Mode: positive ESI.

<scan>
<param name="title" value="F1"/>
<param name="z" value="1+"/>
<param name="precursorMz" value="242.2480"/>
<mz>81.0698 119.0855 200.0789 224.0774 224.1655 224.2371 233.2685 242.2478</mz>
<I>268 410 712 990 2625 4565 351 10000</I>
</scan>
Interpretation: Composition C15H32NO+; not identified further. Retention time: 192 s.
Assigned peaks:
  81.0698: C6H9+
  224.2371: C15H30N+ (H2O lost)
  242.2478: precursor
Ranked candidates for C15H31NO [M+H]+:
  octapinol, CCCC(CCC)CC1CCN(CCO)CC1 (0.07)
  CCCCC1CCCC(CC(O)CCC)N1C (in silico) (0.04)
  other (0.89)

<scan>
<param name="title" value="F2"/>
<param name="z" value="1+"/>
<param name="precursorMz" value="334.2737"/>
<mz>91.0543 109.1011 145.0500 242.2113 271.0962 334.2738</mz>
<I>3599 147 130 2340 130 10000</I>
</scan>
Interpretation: C21H36NO2+; most likely C21H36NO2 as [M]+. No structure assigned. Likely class: Benzene and substituted derivatives. Retention time: 200 s.
Assigned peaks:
  91.0543: C7H7+
  109.1011: C8H13+
  242.2113: C14H28NO2+ (C7H8 lost)
  334.2738: precursor
Ranked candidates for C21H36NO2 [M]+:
  C[N+](C)(CCCCCCCCCCCC(=O)O)Cc1ccccc1 (in silico) (0.20)
  other (0.80)

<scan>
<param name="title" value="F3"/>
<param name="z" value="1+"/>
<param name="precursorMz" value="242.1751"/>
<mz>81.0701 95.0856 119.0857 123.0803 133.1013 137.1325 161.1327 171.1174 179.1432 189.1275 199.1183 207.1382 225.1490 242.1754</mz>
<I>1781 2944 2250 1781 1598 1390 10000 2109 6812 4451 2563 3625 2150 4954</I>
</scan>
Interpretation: Composition C13H24NO3+; not identified further. Retention time: 197 s.
Assigned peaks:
  81.0701: C6H9+
  95.0856: C7H11+
  119.0857: C9H11+
  123.0803: C8H11O+
  133.1013: C10H13+
  137.1325: C10H17+
  161.1327: C12H17+ (CH7NO3 lost)
  171.1174: C13H15+ (H9NO3 lost)
  179.1432: C12H19O+ (CH5NO2 lost)
  189.1275: C13H17O+ (2 H2O + NH3 lost)
  207.1382: C13H19O2+ (H2O + NH3 lost)
  225.1490: C13H21O3+ (NH3 lost)
  242.1754: precursor

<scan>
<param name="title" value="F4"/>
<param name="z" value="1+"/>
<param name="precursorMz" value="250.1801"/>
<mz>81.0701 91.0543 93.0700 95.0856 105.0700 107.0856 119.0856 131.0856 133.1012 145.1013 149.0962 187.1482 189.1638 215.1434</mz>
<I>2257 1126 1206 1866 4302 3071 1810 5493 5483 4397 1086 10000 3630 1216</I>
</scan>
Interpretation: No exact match. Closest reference: 8a-methyl-3,5-dimethylidene-dodecahydronaphtho[2,3-b]furan-2-one, C=C1C(=O)OC2CC3(C)CCCC(=C)C3CC12 ([M+H]+ 233.1536), shifted by +17.0265 (+H3N). Ion formula C15H24NO2+. The link is tentative. Retention time: 180 s.
Assigned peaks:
  81.0701: C6H9+
  91.0543: C7H7+
  93.0700: C7H9+
  95.0856: C7H11+
  105.0700: C8H9+
  107.0856: C8H11+
  119.0856: C9H11+
  131.0856: C10H11+
  133.1012: C10H13+
  145.1013: C11H13+
  187.1482: C14H19+ (CH5NO2 lost)
  215.1434: C15H19O+ (H2O + NH3 lost)

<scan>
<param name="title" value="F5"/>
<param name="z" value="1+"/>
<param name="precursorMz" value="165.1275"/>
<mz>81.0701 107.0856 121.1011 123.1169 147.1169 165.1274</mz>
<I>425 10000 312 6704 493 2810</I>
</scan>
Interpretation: Composition C11H17O+; not identified further. Retention time: 193 s.
Assigned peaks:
  81.0701: C6H9+ (C5H8O lost)
  107.0856: C8H11+ (C3H6O lost)
  123.1169: C9H15+ (C2H2O lost)
  147.1169: C11H15+ (H2O lost)
  165.1274: precursor

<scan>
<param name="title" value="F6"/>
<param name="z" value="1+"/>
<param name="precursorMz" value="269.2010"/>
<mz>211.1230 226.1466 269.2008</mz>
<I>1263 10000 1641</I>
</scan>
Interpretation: C18H25N2+; most likely C18H24N2 as [M+H]+. No structure assigned. Retention time: 206 s.
Assigned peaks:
  211.1230: C14H15N2+ (C4H10 lost)
  226.1466: C15H18N2+•
  269.2008: precursor
Ranked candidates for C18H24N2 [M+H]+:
  4-N-phenyl-1-N,4-N-di(propan-2-yl)benzene-1,4-diamine, CC(C)Nc1ccc(N(c2ccccc2)C(C)C)cc1 (0.20)
  N-propan-2-yl-4-[4-(propan-2-ylamino)phenyl]aniline, CC(C)Nc1ccc(-c2ccc(NC(C)C)cc2)cc1 (0.03)
  other (0.77)

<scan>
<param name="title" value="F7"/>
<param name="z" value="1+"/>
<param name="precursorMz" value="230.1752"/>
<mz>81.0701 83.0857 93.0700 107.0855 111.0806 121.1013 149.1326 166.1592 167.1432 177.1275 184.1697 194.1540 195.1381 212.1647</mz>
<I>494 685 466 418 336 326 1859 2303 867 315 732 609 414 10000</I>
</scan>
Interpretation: C12H24NO3+; most likely C12H23NO3 as [M+H]+. No structure assigned. Likely class: Fatty Acyls. Retention time: 203 s.
Assigned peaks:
  81.0701: C6H9+
  83.0857: C6H11+
  93.0700: C7H9+
  107.0855: C8H11+
  149.1326: C11H17+ (CH7NO3 lost)
  166.1592: C11H20N+ (CH2O2 + H2O lost)
  167.1432: C11H19O+ (CH5NO2 lost)
  184.1697: C11H22NO+ (CH2O2 lost)
  194.1540: C12H20NO+ (2 H2O lost)
  195.1381: C12H19O2+ (H2O + NH3 lost)
  212.1647: C12H22NO2+ (H2O lost)
Ranked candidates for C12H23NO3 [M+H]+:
  12-amino-12-oxododecanoic acid, NC(=O)CCCCCCCCCCC(=O)O (in silico) (0.21)
  other (0.79)

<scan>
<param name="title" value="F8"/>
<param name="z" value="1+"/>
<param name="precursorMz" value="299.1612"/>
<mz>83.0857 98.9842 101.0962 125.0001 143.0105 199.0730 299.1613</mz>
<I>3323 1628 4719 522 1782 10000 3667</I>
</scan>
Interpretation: C12H27O6P, [M+H]+: Bis(2-butoxyethyl) hydrogen phosphate or an isomer (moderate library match). CCCCOCCOP(=O)(O)OCCOCCCC. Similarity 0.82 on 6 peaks. Retention time: 193 s.
Assigned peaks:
  83.0857: C6H11+
  98.9842: H4O4P+
  101.0962: C6H13O+
  143.0105: C2H8O5P+
  199.0730: C6H16O5P+
  299.1613: precursor

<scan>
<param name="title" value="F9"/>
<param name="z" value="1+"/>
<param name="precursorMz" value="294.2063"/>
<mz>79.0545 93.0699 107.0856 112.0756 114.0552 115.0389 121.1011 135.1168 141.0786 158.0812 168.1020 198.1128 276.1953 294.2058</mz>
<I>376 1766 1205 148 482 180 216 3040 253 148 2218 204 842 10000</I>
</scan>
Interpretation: Composition C17H28NO3+; not identified further. Retention time: 195 s.
Assigned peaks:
  79.0545: C6H7+
  93.0699: C7H9+
  107.0856: C8H11+
  112.0756: C6H10NO+
  114.0552: C5H8NO2+
  115.0389: C5H7O3+
  121.1011: C9H13+
  135.1168: C10H15+
  158.0812: C7H12NO3+
  168.1020: C9H14NO2+
  198.1128: C10H16NO3+ (C7H12 lost)
  276.1953: C17H26NO2+ (H2O lost)
  294.2058: precursor

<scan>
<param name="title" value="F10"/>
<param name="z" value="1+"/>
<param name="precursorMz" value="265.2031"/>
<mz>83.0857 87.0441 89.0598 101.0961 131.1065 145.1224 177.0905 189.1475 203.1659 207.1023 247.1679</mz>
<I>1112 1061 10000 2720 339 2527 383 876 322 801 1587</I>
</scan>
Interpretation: C13H29O5+; most likely C13H28O5 as [M+H]+. No structure assigned. Likely class: Organooxygen compounds. Retention time: 192 s.
Assigned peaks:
  83.0857: C6H11+
  87.0441: C4H7O2+
  89.0598: C4H9O2+
  101.0961: C6H13O+
  145.1224: C8H17O2+
Ranked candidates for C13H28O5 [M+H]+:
  1-[2-[2-(2-butoxyethoxy)ethoxy]ethoxy]propan-2-ol, CCCCOCCOCCOCCOCC(C)O (0.23)
  3-[2-[2-(2-butoxyethoxy)ethoxy]ethoxy]propan-1-ol, CCCCOCCOCCOCCOCCCO (in silico) (0.05)
  other (0.72)

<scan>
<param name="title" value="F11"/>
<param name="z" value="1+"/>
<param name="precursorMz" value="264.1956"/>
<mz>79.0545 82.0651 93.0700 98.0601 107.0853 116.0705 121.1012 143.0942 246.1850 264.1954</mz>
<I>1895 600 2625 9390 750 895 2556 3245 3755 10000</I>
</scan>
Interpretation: Composition C16H26NO2+; not identified further. Retention time: 201 s.
Assigned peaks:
  79.0545: C6H7+
  82.0651: C5H8N+
  93.0700: C7H9+
  98.0601: C5H8NO+
  107.0853: C8H11+
  116.0705: C5H10NO2+
  121.1012: C9H13+
  246.1850: C16H24NO+ (H2O lost)
  264.1954: precursor

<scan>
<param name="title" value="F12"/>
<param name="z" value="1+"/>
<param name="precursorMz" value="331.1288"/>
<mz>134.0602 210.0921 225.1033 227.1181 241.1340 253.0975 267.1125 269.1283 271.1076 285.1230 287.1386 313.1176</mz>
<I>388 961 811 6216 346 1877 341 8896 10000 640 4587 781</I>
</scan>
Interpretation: C17H19N2O5+; most likely C17H18N2O5 as [M+H]+. No structure assigned. Retention time: 189 s.
Assigned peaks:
  210.0921: C14H12NO+
  225.1033: C14H13N2O+
  227.1181: C14H15N2O+
  253.0975: C15H13N2O2+ (C2H6O3 lost)
  269.1283: C16H17N2O2+ (CH2O3 lost)
  271.1076: C15H15N2O3+ (C2H4O2 lost)
  285.1230: C16H17N2O3+ (CH2O2 lost)
  287.1386: C16H19N2O3+ (CO2 lost)
  313.1176: C17H17N2O4+ (H2O lost)

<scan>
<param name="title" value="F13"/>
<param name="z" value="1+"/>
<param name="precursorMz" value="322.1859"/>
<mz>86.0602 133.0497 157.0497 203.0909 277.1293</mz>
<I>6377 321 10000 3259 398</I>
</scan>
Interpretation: Composition C14H28NO7+; not identified further. Retention time: 206 s.
Assigned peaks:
  157.0497: C7H9O4+
  203.0909: C9H15O5+

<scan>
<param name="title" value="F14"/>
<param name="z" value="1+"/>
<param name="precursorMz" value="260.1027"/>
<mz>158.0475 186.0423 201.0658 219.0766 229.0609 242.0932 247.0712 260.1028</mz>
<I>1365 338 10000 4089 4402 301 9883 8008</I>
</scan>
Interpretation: Composition C13H14N3O3+; not identified further. Retention time: 181 s.
Assigned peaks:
  158.0475: C9H6N2O+•
  201.0658: C11H9N2O2+ (C2H5NO lost)
  219.0766: C11H11N2O3+ (C2H3N lost)
  229.0609: C12H9N2O3+ (CH5N lost)
  260.1028: precursor

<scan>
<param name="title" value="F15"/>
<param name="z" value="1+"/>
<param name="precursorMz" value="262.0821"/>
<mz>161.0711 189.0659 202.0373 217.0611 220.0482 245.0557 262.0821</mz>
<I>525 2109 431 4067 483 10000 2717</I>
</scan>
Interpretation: C12H12N3O4+; most likely C12H11N3O4 as [M+H]+. No structure assigned. Retention time: 195 s.
Assigned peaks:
  161.0711: C9H9N2O+
  189.0659: C10H9N2O2+ (C2H3NO2 lost)
  217.0611: C11H9N2O3+ (CH3NO lost)
  245.0557: C12H9N2O4+ (NH3 lost)
  262.0821: precursor
Ranked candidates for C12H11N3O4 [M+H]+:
  COc1cc(C(N)=O)nc(-c2ncccc2O)c1O (in silico) (0.14)
  other (0.86)

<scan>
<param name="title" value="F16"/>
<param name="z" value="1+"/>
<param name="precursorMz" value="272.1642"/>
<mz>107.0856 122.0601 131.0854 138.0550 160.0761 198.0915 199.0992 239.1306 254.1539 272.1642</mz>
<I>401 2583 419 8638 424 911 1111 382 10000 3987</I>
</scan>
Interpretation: C17H22NO2+; most likely C17H21NO2 as [M+H]+. No structure assigned. Retention time: 181 s.
Assigned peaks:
  107.0856: C8H11+
  122.0601: C7H8NO+
  131.0854: C10H11+
  138.0550: C7H8NO2+
  160.0761: C10H10NO+
  198.0915: C13H12NO+ (C4H10O lost)
  199.0992: C13H13NO+•
  254.1539: C17H20NO+ (H2O lost)
  272.1642: precursor

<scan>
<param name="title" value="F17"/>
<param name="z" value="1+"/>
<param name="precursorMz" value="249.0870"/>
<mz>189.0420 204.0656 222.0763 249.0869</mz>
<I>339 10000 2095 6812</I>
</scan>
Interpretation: C12H13N2O4+; most likely C12H12N2O4 as [M+H]+. No structure assigned. Retention time: 198 s.
Assigned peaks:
  204.0656: C11H10NO3+ (CH3NO lost)
  222.0763: C11H12NO4+ (HCN lost)
  249.0869: precursor

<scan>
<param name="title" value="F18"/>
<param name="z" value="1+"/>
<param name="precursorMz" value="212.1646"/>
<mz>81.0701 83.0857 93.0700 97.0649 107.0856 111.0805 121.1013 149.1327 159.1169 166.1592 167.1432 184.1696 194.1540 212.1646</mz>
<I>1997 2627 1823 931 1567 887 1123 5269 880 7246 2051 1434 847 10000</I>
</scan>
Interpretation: Composition C12H22NO2+; not identified further. Retention time: 203 s.
Assigned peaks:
  81.0701: C6H9+
  83.0857: C6H11+
  93.0700: C7H9+
  97.0649: C6H9O+
  107.0856: C8H11+
  111.0805: C7H11O+
  121.1013: C9H13+ (C3H9NO2 lost)
  149.1327: C11H17+ (CH5NO2 lost)
  159.1169: C12H15+ (2 H2O + NH3 lost)
  166.1592: C11H20N+ (CH2O2 lost)
  167.1432: C11H19O+ (CH3NO lost)
  184.1696: C11H22NO+ (CO lost)
  194.1540: C12H20NO+ (H2O lost)
  212.1646: precursor

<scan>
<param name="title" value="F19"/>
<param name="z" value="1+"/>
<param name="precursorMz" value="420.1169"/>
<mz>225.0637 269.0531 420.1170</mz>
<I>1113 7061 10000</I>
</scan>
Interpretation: Composition C20H19N3NaO6+; not identified further. Another ion of the same compound would help confirm this. Retention time: 204 s.
Assigned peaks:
  225.0637: C11H10N2NaO2+
  269.0531: C12H10N2NaO4+
  420.1170: precursor

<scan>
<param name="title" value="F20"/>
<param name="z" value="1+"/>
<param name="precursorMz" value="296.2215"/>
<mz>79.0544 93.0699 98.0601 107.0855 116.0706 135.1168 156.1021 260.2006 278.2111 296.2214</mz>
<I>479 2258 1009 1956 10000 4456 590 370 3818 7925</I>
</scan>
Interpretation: C17H30NO3+; most likely C17H29NO3 as [M+H]+. No structure assigned. Retention time: 199 s.
Assigned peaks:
  79.0544: C6H7+
  93.0699: C7H9+
  98.0601: C5H8NO+
  107.0855: C8H11+
  116.0706: C5H10NO2+
  135.1168: C10H15+
  156.1021: C8H14NO2+
  278.2111: C17H28NO2+ (H2O lost)
  296.2214: precursor

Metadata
Species: Amycolatopsis
Instrument: Q-Exactive
Preparation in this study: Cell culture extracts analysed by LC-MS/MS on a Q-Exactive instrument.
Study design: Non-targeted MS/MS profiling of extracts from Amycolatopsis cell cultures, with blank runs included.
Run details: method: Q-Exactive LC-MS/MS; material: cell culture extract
Data set: Amycolatopsis Extracts
